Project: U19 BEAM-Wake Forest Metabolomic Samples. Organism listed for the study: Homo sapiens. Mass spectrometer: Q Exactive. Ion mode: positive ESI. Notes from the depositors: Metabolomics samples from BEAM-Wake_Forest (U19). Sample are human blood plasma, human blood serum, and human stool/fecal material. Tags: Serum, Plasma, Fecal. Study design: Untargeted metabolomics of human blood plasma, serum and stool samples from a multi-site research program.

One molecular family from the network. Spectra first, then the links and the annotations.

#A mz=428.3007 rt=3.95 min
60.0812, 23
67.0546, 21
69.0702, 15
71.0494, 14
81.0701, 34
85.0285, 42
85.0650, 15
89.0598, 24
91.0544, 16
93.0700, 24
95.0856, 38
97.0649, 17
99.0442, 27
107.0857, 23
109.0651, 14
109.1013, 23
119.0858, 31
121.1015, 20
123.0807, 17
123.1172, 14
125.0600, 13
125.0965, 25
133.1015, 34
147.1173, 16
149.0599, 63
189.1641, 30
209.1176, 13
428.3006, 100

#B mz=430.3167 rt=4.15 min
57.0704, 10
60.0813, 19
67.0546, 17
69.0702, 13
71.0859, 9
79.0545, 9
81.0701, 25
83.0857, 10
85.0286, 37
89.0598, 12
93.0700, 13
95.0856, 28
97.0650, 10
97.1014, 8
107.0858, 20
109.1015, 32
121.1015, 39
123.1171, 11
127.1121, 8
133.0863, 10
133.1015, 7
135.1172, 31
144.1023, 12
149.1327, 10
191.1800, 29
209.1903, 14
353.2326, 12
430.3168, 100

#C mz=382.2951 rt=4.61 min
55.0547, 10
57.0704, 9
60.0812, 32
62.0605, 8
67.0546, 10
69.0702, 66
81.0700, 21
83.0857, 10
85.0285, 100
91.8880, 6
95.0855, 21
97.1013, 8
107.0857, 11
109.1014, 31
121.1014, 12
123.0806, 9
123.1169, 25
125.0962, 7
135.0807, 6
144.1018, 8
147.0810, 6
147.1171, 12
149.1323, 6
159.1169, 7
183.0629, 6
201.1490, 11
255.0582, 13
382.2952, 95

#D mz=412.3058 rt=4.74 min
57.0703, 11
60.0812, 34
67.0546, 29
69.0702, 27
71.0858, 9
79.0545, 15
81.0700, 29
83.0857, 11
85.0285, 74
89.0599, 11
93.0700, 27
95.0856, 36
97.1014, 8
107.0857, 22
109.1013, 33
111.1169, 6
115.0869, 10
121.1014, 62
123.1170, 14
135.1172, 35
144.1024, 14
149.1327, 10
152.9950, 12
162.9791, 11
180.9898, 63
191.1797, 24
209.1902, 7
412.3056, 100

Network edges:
B - A: 2.0161 (+H2)
B - D: 18.0110 (+H2O)
B - C: 48.0216 (+CH4O2)

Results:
A: Fragments are those of a acylcarnitine. Mass fits CAR 16:2;O2, C23H41NO6, as [M+H]+.
B: acylcarnitine; CAR 16:1;O2; C23H43NO6; [M+H]+.
D: CAR 16:2;O, C23H41NO5, [M+H]+; acylcarnitine by its class-specific fragments.
C: Assigned ions: 123.1169 C9H15+, 109.1014 C8H13+, 85.0285 C4H5O2+, 81.0700 C6H9+, 69.0702 C5H9+, 60.0812 C3H10N+. Ion formula C22H40NO4+; adduct and structure open. Confidence 1.00.
